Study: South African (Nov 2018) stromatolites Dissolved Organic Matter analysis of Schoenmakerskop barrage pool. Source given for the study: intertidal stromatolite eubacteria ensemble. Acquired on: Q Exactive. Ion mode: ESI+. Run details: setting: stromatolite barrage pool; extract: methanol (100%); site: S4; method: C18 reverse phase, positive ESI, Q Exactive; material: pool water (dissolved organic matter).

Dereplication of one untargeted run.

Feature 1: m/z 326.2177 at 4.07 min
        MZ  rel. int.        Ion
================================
   87.0442         27  C4H7O2+
   88.0476          6
   89.0598        100  C4H9O2+
  115.0753          4 C6H11O2+
  133.0860         72 C6H13O3+ loss of C8H19NO4
  143.1178          6
  177.1121         12 C8H17O4+ loss of C6H15NO3
  221.1383          4
  273.1125          5
  290.1396         10
  291.1231          8
  308.1528          7
  309.1332          6
  326.2162         55 C14H32NO7+ (precursor)
Annotation: Likely formula C14H28O7 ([M+NH4]+, ion C14H32NO7+).
Possible structures (probability): 21-Crown-7, C1COCCOCCOCCOCCOCCOCCO1 as [M+NH4]+ 0.17; C=COCCOCCOCCOCCOCCOCCO as [M+NH4]+ 0.10; NCCOCCOCCOCCOCCOCCOCCO as [M+H]+ 0.04; none of these 0.69

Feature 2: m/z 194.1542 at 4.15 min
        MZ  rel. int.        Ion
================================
  110.0601          3
  121.0648         45 C8H9O+ loss of C4H11N
  135.0440          6
  149.0235          7
  149.0962        100 C10H13O+ loss of C2H7N
  194.1536          7 C12H20NO+ (precursor)
Annotation: Ion formula C12H20NO+; adduct and structure open.

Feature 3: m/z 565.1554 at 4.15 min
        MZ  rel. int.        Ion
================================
  295.0610         45 C17H11O5+
  307.0604         29 C18H11O5+
  325.0708         66 C18H13O6+
  337.0709         42 C19H13O6+
  349.0705         48
  379.0813        100
  391.0814         51
  397.0918         37 C21H17O8+ loss of C5H12O6
  409.0922         57
  427.1030         59 C22H19O9+ loss of C4H10O5
  433.0920         23 C24H17O8+ loss of C2H12O6
  481.1130         29 C25H21O10+ loss of CH8O4
  511.1230         44 C26H23O11+ loss of 3 H2O
  529.1299         27
Annotation: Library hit: Isoschaftoside; C26H28O14; [M+H]+; OC1COC(c2c(O)c(C3OC(CO)C(O)C(O)C3O)c3oc(-c4ccc(O)cc4)cc(=O)c3c2O)C(O)C1O. Ambiguous: Schaftoside (O=c1cc(-c2ccc(O)cc2)oc2c(C3OCC(O)C(O)C3O)c(O)c(C3OC(CO)C(O)C(O)C3O)c(O)c12) fits too.

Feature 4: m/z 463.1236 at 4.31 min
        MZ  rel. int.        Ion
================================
  283.0611          4
  313.0708        100 C17H13O6+ loss of C5H10O5
  339.0867         15 C19H15O6+ loss of C3H8O5
  343.0814         39 C18H15O7+ loss of C4H8O4
  353.1013         16 C20H17O6+ loss of C2H6O5
  367.0812         34 C20H15O7+ loss of C2H8O4
  379.0808          5 C21H15O7+ loss of CH8O4
  391.0806         13 C22H15O7+ loss of H8O4
  397.0921         13 C21H17O8+ loss of CH6O3
  399.1443          3
  409.0909         16 C22H17O8+ loss of 3 H2O
  427.0998         16
  445.1110          4
  445.1604          3
Annotation: Ion formula C22H23O11+; adduct and structure open. Likely class: Flavonoids.

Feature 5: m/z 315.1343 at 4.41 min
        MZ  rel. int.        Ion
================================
   95.0491          3
  124.0757          7 C7H10NO+ loss of C10H9NO3
  149.0593          3
  163.1120          5 C11H15O+ loss of C6H4N2O3
  195.0911          5 C13H11N2+ loss of C4H8O4
  209.1076          5 C14H13N2+ loss of C3H6O4
  237.1021          4 C15H13N2O+ loss of C2H6O3
  265.0967          4 C16H13N2O2+ loss of CH6O2
  283.0252          7
  283.1076         94 C16H15N2O3+ loss of CH4O
  297.0866          5
  297.1227         10 C17H17N2O3+ loss of H2O
  297.1564          3
  315.1344        100 C17H19N2O4+ (precursor)
Annotation: Likely formula C17H18N2O4 ([M+H]+, ion C17H19N2O4+).

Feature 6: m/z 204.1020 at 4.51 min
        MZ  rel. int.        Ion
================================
   75.0443         19 C3H7O2+ loss of C9H7N
  128.1433          6
  129.1467          7
  130.0651        100 C9H8N+ loss of C3H6O2
  158.0600          4 C10H8NO+ loss of C2H6O
  169.1223          9
  173.0840          2
  176.0705         13 C10H10NO2+ loss of C2H4
  186.0545          5
  204.1015         66 C12H14NO2+ (precursor)
Annotation: Ion formula C12H14NO2+; adduct and structure open.

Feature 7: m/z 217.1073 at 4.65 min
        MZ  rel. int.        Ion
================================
   83.0493         16 C5H7O+ loss of C5H10O4
   85.0649          3
   89.0597         12 C4H9O2+ loss of C6H8O3
  101.0597         13 C5H9O2+ loss of C5H8O3
  111.0440         55 C6H7O2+ loss of C4H10O3
  127.0753          5 C7H11O2+ loss of C3H6O3
  129.0545         25 C6H9O3+ loss of C4H8O2
  147.0803          4
  155.0702        100 C8H11O3+ loss of C2H6O2
  161.0596          3
  173.0809         92 C8H13O4+ loss of C2H4O
  175.0752         13
  199.0965         11 C10H15O4+ loss of H2O
  217.1068         71 C10H17O5+ (precursor)
Annotation: Ion formula C10H17O5+; adduct and structure open.

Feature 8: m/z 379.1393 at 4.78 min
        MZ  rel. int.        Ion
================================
  167.0704         14 C9H11O3+
  179.0703         28 C10H11O3+
  181.0495         81 C9H9O4+ loss of C10H14O4
  181.0857         10 C10H13O3+ loss of C9H10O5
  207.0652        100 C11H11O4+ loss of C8H12O4
  213.0908          9 C14H13O2+ loss of C5H10O6
  273.1126         14 C16H17O4+ loss of C3H6O4
  301.1073         15 C17H17O5+ loss of C2H6O3
  315.1591         10
  333.1327         24 C18H21O6+ loss of CH2O2
  343.1544         10
  361.1288         18 C19H21O7+ loss of H2O
  361.1670         14
  379.1371         19 C19H23O8+ (precursor)
Annotation: Ion formula C19H23O8+; adduct and structure open.

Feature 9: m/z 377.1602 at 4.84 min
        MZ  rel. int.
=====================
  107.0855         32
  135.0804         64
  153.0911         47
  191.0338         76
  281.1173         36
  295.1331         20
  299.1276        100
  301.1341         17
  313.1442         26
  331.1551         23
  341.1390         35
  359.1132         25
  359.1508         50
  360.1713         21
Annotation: Unknown.

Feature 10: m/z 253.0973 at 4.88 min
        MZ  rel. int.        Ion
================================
  180.0808        100 C13H10N+ loss of C2H3NO2
  182.0964         21 C13H12N+ loss of C2HNO2
  189.0909          3
  193.1218          3
  195.1015          6
  207.0656          6
  207.1016          9
  208.0758          6 C14H10NO+ loss of CH3NO
  210.0913         76 C14H12NO+ loss of HNCO
  217.1219          3
  235.0607          3
  235.0961          4
  235.1315          5
  253.1000         20 C15H13N2O2+ (precursor)
Annotation: Likely formula C15H12N2O2 ([M+H]+, ion C15H13N2O2+).
Possible structures for C15H12N2O2 [M+H]+ (probability): Oxcarbazepine, NC(=O)N1c2ccccc2CC(=O)c2ccccc21 0.21; Carbamazepine-10,11-epoxide, NC(=O)N1c2ccccc2C2OC2c2ccccc21 0.07; NC(=O)N1C2=CC3OC3C=C2C=Cc2ccccc21 0.05; none of these 0.67

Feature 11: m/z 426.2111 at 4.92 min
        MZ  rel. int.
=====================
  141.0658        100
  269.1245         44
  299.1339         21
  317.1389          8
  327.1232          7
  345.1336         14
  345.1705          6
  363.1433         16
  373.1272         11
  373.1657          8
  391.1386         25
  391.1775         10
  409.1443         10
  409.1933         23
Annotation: Unknown.

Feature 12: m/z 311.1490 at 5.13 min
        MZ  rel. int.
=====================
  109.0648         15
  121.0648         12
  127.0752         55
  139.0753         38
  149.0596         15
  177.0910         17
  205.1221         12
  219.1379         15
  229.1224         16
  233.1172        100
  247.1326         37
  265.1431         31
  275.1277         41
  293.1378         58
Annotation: Not annotated.

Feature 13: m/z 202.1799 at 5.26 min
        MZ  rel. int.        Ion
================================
   90.0549         24 C3H8NO2+ loss of C8H16
  142.1590         40 C9H20N+ loss of C2H4O2
  167.1066          1
  202.1799        100 C11H24NO2+ (precursor)
Annotation: Likely formula C11H23NO2 ([M+H]+, ion C11H24NO2+). Likely class: Carboxylic acids and derivatives.

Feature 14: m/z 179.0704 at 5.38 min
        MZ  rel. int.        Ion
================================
   91.0542         12 C7H7+ benzyl/tropylium
   95.0492          4 C6H7O+ loss of C4H4O2
  105.0698         16 C8H9+ loss of C2H2O3
  119.0491         29 C8H7O+ loss of C2H4O2
  123.0439          9 C7H7O2+ from *c1ccc(O)c(OC)c1
  133.0647         26 C9H9O+ loss of CH2O2
  133.1009          6
  137.0597          4 C8H9O2+ loss of C2H2O
  146.0359          5
  147.0440        100 C9H7O2+ coumaroyl acylium
  151.0753         13
  161.0597         67 C10H9O2+ loss of H2O
  161.0956          5
  179.0703         84 C10H11O3+ (precursor)
Annotation: [M+H]+ of Coniferyl aldehyde (C10H10O3); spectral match. COc1cc(C=CC=O)ccc1O

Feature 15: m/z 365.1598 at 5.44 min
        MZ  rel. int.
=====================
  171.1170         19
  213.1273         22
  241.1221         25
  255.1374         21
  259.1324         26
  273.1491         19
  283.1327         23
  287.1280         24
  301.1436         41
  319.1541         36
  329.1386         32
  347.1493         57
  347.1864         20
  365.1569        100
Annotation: Not annotated.

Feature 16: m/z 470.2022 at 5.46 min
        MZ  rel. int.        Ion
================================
   83.0494         22   C5H7O+
  107.0854         22   C8H11+
  109.0648         24   C7H9O+
  151.0751         34 C9H11O2+
  161.0961         23 C11H13O+
  283.1331         22
  343.1541         28 C20H23O5+ loss of C2H9NO5
  371.1469         46
  389.1596         50 C21H25O7+ loss of CH7NO3
  399.1375         24
  407.1726         54
  417.1491         63
  435.1648        100 C22H27O9+ loss of H2O + NH3
  453.1810         47
Annotation: Likely formula C22H28O10 ([M+NH4]+, ion C22H32NO10+).

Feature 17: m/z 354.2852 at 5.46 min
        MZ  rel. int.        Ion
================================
  117.0910        100 C6H13O2+
  175.1329         33 C9H19O3+ loss of C8H21NO3
  193.1435          8 C9H21O4+ loss of C8H19NO2
  233.1749          9
  273.1483         10
  291.1228          6
  291.1591          6
  301.1431          8
  306.1588          6
  309.2271         62 C15H33O6+ loss of C2H7N
  319.1176         10
  319.1542         19
  337.1272         12
  337.1651         13
Annotation: Likely formula C17H36O6 ([M+NH4]+, ion C17H40NO6+).
Possible structures for C17H36O6 [M+NH4]+ (probability): CCOCC(C)OCC(C)OCC(C)OCC(C)OCC(C)O 0.10; CCOC(C)COC(C)COC(C)COC(C)COC(C)CO 0.06; none of these 0.84

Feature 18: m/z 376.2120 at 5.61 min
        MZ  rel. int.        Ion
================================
  107.0491          4   C7H7O+
  135.0803         72  C9H11O+
  161.0957          5 C11H13O+
  173.0960         16 C12H13O+
  191.1065          2
  208.1323          2
  209.1171         51 C12H17O3+ loss of C9H13NO2
  312.1254          2
  330.1720          2
  341.1394          3
  358.1287          3
  358.1677          6
  359.1487          4
  376.2126        100 C21H30NO5+ (precursor)
Annotation: Ion formula C21H30NO5+; adduct and structure open. Likely class: Benzene and substituted derivatives.

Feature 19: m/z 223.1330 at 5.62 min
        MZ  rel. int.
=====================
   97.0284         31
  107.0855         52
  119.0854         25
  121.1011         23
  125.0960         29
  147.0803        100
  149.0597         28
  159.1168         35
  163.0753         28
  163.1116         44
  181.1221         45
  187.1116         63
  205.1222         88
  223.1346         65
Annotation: No confident match or formula.

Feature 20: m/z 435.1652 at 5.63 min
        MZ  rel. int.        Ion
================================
  107.0491         13   C7H7O+
  167.0703        100 C9H11O3+
  181.0495         63  C9H9O4+
  187.0753         13 C12H11O2+
  205.0866         13 C12H13O3+
  233.0809         39 C13H13O4+
  283.1327         12 C18H19O3+ loss of C4H8O6
  311.1271         11 C19H19O4+ loss of C3H8O5
  371.1470         21
  389.1558         14
  399.1363         15
  399.1880         12
  417.1484         48
  417.1989         12
Annotation: Likely formula C22H26O9 ([M+H]+, ion C22H27O9+).
Possible structures for C22H26O9 [M+H]+ (probability): Ciwujiatone, COc1cc(C(=O)C2COC(c3cc(OC)c(O)c(OC)c3)C2CO)cc(OC)c1O 0.26; COc1cc(C(c2cc(OC)c(O)c(OC)c2)C2CC(C(=O)O)CO2)cc(OC)c1O 0.03; none of these 0.71

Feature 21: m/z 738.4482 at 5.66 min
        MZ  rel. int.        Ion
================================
   87.0441        100  C4H7O2+
   89.0598         34  C4H9O2+
   99.0441          4
  131.0702          7 C6H11O3+
  133.0855         17 C6H13O3+
  145.1020          3
  176.2044          3
  177.1117          6 C8H17O4+
  279.2760          3
  301.3118          4
  500.4872          4
  738.4379          9
Annotation: Likely formula C32H64O17 ([M+NH4]+, ion C32H68NO17+). Likely class: Organooxygen compounds.
Possible structures for C32H64O17 [M+NH4]+ (probability): CC(=O)OCCOCCOCCOCCOCCOCCOCCOCCOCCOCCOCCOCCOCCOCCOCCO 0.44; none of these 0.56

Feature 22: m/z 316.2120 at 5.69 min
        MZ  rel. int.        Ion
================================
   95.0855        100   C7H11+
  107.0492         15   C7H7O+
  121.0647         16 C8H9O+ loss of C8H21NO4
  123.0804         24 C8H11O+ loss of C8H19NO4
  149.0598         27 C9H9O2+ loss of C7H21NO3
  159.1014         11 C8H15O3+ loss of C8H15NO2
  185.0808         22 C9H13O4+ loss of C7H17NO
  185.1324         10 C14H17+ loss of C2H13NO5
  203.1430         14 C14H19O+ loss of C2H11NO4
  239.1641         17 C14H23O3+ loss of C2H7NO2
  245.1536         27 C16H21O2+ loss of H9NO3
  263.1640         38 C16H23O3+ loss of 2 H2O + NH3
  281.1744         64 C16H25O4+ loss of H2O + NH3
  299.1847         25 C16H27O5+ loss of NH3
Annotation: Likely formula C16H26O5 ([M+NH4]+, ion C16H30NO5+).

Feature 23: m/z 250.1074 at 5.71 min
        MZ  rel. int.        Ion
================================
  148.0752         14 C9H10NO+ loss of C4H6O3
  162.0909         26 C10H12NO+ loss of C3H4O3
  172.0753         11 C11H10NO+ loss of C2H6O3
  174.0903         16
  189.0781          9 C11H11NO2+•
  190.0858         27 C11H12NO2+ loss of C2H4O2
  200.0704         49 C12H10NO2+ loss of CH6O2
  204.1016         62 C12H14NO2+ loss of CH2O2
  209.1176          8
  218.0812         38 C12H12NO3+ loss of CH4O
  232.0966         83 C13H14NO3+ loss of H2O
  232.1355          9
  233.0809         12 C13H13O4+ loss of NH3
  250.1078        100 C13H16NO4+ (precursor)
Annotation: Ion formula C13H16NO4+; adduct and structure open.

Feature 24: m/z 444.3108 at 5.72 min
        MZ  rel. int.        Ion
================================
  109.1010          1
  114.0913          5 C6H12NO+
  121.0648          1   C8H9O+
  126.1277          2  C8H16N+
  149.0961          1 C10H13O+
  161.0960          1
  265.1593          1
  283.1686          1 C19H23O2+ loss of C8H19NO2
  301.1799          1 C19H25O3+ loss of C8H17NO
  363.1425          1
  408.2896         14 C27H38NO2+ loss of 2 H2O
  409.1398          1
  426.3000         15 C27H40NO3+ loss of H2O
  444.3109        100 C27H42NO4+ (precursor)
Annotation: Ion formula C27H42NO4+; adduct and structure open.

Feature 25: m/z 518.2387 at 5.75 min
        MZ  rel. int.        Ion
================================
   97.0649          2
  107.0856          3
  109.0646          2
  123.0804          3
  133.1013          2
  173.0959          2
  333.1851          3
  351.1959          7 C23H27O3+ loss of C4H9NO6
  379.1906         21 C24H27O4+ loss of C3H9NO5
  397.2008        100 C24H29O5+ loss of C3H7NO4
  465.1904          3
  483.2033         40
  501.2135         42 C27H33O9+ loss of NH3
  518.2449          5
Annotation: Likely formula C27H32O9 ([M+NH4]+, ion C27H36NO9+).

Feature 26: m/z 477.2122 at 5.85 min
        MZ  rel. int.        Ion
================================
  173.0596         18 C11H9O2+
  225.0916         25 C15H13O2+
  251.1066         48 C17H15O2+
  293.1533         29 C20H21O2+ loss of C5H12O7
  321.1489         38
  339.1595         25 C21H23O4+ loss of C4H10O5
  349.1445         19 C22H21O4+ loss of C3H12O5
  367.1536         61 C22H23O5+ loss of C3H10O4
  385.1646        100 C22H25O6+ loss of C3H8O3
  395.1861         27 C24H27O5+ loss of CH6O4
  423.1808         18 C25H27O6+ loss of 3 H2O
  441.1929         26
  459.2020         93 C25H31O8+ loss of H2O
  477.2140         56 C25H33O9+ (precursor)
Annotation: Likely formula C25H32O9 ([M+H]+, ion C25H33O9+).

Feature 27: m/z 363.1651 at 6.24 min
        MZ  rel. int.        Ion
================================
   87.0441        100  C4H7O2+
  105.0546         26  C4H9O3+
  155.0703         59 C8H11O3+
  173.0810         32 C8H13O4+ loss of C8H14O5
  191.0912         20 C8H15O5+ loss of C8H12O4
  234.1491          5
  259.1158          6
  271.1336          4
  299.1648          6
  317.1386          4
  317.1753          6
  327.1597          8
  345.1330          6
  345.1705         12
Annotation: Likely formula C16H26O9 ([M+H]+, ion C16H27O9+). Likely class: Carboxylic acids and derivatives.
Possible structures for C16H26O9 [M+H]+ (probability): CC(O)CC(=O)OC(C)CC(=O)OC(C)CC(=O)OC(C)CC(=O)O 0.50; none of these 0.50

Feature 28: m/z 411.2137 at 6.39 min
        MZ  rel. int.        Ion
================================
  107.0490          2   C7H7O+
  127.0726          6
  135.0803         17  C9H11O+
  139.0726         21
  140.0804          4
  151.0726          5
  165.0884          9  C6H9N6+
  166.0960          1
  167.1044          2 C6H11N6+
  183.0988         25 C6H11N6O+
  267.1382          4
  277.1407         11 C12H17N6O2+ loss of C9H10O
  393.2042          6 C21H25N6O2+ loss of H2O
  411.2142        100 C21H27N6O3+ (precursor)
Annotation: Likely formula C21H26N6O3 ([M+H]+, ion C21H27N6O3+). Likely class: Benzene and substituted derivatives.
Possible structures for C21H26N6O3 [M+H]+ (probability): CC(C)(c1ccc(O)cc1)c1ccc(OCC(O)CNc2nc(N)nc(N)n2)cc1 (in silico) 0.21; none of these 0.79

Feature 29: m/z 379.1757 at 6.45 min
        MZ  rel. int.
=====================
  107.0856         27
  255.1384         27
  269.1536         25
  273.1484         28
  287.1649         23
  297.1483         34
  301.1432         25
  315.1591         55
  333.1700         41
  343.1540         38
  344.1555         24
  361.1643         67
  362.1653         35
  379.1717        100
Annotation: Unknown.

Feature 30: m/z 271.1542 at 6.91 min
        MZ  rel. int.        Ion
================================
   93.0698         13 C7H9+ loss of C7H14O5
   95.0855         12 C7H11+ loss of C7H12O5
  107.0855         14 C8H11+ loss of C6H12O5
  109.1012         11 C8H13+ loss of C6H10O5
  119.0858         13 C9H11+ loss of C5H12O5
  123.0441         64 C7H7O2+ loss of C7H16O3
  133.1011         15 C10H13+ loss of C4H10O5
  147.0805         15 C10H11O+ loss of C4H12O4
  161.1325         26 C12H17+ loss of C2H6O5
  171.1167         13 C13H15+ loss of CH8O5
  189.1274         26 C13H17O+ loss of CH6O4
  207.1380         17 C13H19O2+ loss of CH2O2 + H2O
  235.1328         34 C14H19O3+ loss of 2 H2O
  253.1435        100 C14H21O4+ loss of H2O
Annotation: Ion formula C14H23O5+; adduct and structure open.

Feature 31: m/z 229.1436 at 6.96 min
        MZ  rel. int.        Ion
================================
   81.0700         22 C6H9+ loss of C6H12O4
   91.0542         10 C7H7+ loss of C5H14O4
  105.0698         15 C8H9+ loss of C4H12O4
  107.0854          6 C8H11+ loss of C4H10O4
  119.0855         16 C9H11+ loss of C3H10O4
  121.1012         13
  123.1167         18 C9H15+ loss of C3H6O4
  133.1011          7 C10H13+ loss of C2H8O4
  147.1167         92 C11H15+ loss of CH6O4
  157.1011         17 C12H13+ loss of H8O4
  165.1273         46 C11H17O+ loss of CH2O2 + H2O
  175.1116         21 C12H15O+ loss of 3 H2O
  193.1222          9 C12H17O2+ loss of 2 H2O
  229.1433        100 C12H21O4+ (precursor)
Annotation: C12H20O4, [M+H]+: FA 12:2;O2 or an isomer (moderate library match). Belongs to fatty acid.

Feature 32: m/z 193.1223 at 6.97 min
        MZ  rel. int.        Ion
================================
   91.0542          7 C7H7+ loss of C5H10O2
   93.0699         47 C7H9+ loss of C5H8O2
  105.0698         13 C8H9+ loss of C4H8O2
  107.0857          5 C8H11+ loss of C4H6O2
  119.0855          5 C9H11+ loss of C3H6O2
  123.0804         10 C8H11O+ loss of C4H6O
  133.1011        100 C10H13+ loss of C2H4O2
  135.0803         39 C9H11O+ loss of C3H6O
  135.1166          9 C10H15+ loss of C2H2O2
  147.1167          6 C11H15+ loss of CH2O2
  151.1116         11 C10H15O+ loss of C2H2O
  175.1117         19 C12H15O+ loss of H2O
  175.1478          6
  193.1223         12 C12H17O2+ (precursor)
Annotation: Ion formula C12H17O2+; adduct and structure open.

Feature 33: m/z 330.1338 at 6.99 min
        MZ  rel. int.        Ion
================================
   99.0441          4  C5H7O2+
  109.1013          4   C8H13+
  135.0803          5 C9H11O+ loss of C9H9NO4
  150.0779          4
  188.0703          5 C11H10NO2+ loss of C7H10O3
  200.0705         83 C12H10NO2+ loss of C6H10O3
  266.1174         25 C17H16NO2+ loss of CH2O2 + H2O
  277.1438          5
  284.1282         56 C17H18NO3+ loss of CH2O2
  294.1129          8 C18H16NO3+ loss of 2 H2O
  295.1546          6
  312.1240          5 C18H18NO4+ loss of H2O
  312.1624          5
  330.1342        100 C18H20NO5+ (precursor)
Annotation: Ion formula C18H20NO5+; adduct and structure open.
